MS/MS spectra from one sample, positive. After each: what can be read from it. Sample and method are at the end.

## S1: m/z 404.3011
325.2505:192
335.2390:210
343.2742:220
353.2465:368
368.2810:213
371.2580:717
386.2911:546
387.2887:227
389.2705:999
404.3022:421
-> Unknown. It comes off at 4.6 min.

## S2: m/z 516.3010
142.0264:399 [C6H6O4+•]
159.1175:144
208.0675:161
227.1440:200
337.2532:279 [C24H33O+]
462.2682:999 [C26H40NO4S+ loss of 3 H2O]
463.2738:353
480.2777:338 [C26H42NO5S+ loss of 2 H2O]
498.2891:378 [C26H44NO6S+ loss of H2O]
516.3080:218
-> Ion formula C26H46NO7S+; adduct and structure open. Likely class: Steroids and steroid derivatives. Estimated probability 1.00. It comes off at 4.6 min.
Candidates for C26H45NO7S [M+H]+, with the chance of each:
0.05 taurohyocholic acid, CC(CCC(=O)NCCS(=O)(=O)O)C1CCC2C3C(O)C(O)C4CC(O)CCC4(C)C3CCC12C
0.05 CC(CCC(=O)NCCS(=O)(=O)O)C1CCC2C3(O)CCC4CC(O)CCC4(C)C3CC(O)C12C
0.03 CC(CCC(=O)NCCS(=O)(=O)O)C1CCC2C3CC(O)C4CC(O)CCC4(C)C3CC(O)C12C
0.87 none of these

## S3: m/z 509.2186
371.2587:25
411.1902:26
411.2506:999 [C24H36NaO4+ loss of H2O4S]
412.2197:22
412.2574:222 [C24H37NaO4+•]
413.2651:33
424.3088:25
429.2622:473 [C24H38NaO5+ loss of SO3]
430.2638:70
509.2150:96 [precursor]
-> C24H38NaO8S+; most likely C24H38O8S as [M+Na]+. No structure assigned. Likely class: Steroids and steroid derivatives. Estimated probability 0.97. It comes off at 4.7 min.
Candidates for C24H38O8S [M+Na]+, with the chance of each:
0.13 CC(CCC(=O)O)C1CCC2C3C(O)CC4CC(OS(=O)(=O)O)CCC4(C)C3CC(=O)C12C (in silico)
0.13 CC(CCC(=O)O)C1CCC2C3C(OS(=O)(=O)O)CC4CC(=O)CCC4(C)C3CC(O)C12C
0.03 CC(CCC(=O)O)C1CCC2C3C(=O)CC4CC(O)CCC4(C)C3CC(OS(=O)(=O)O)C12C (in silico)
0.71 none of these

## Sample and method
Organism or sample type: Mus musculus
Acquired on: maXis
Run details: extract: ethanol-water (9:1); strain: C57Bl/6; time: 11 months; material: feces; health: NASH, adenomas, no IgA; antibiotics: none; method: reverse phase C18, ESI positive, maXis Impact HD; genotype: Iga knockout; treatment: normal chow diet
Title: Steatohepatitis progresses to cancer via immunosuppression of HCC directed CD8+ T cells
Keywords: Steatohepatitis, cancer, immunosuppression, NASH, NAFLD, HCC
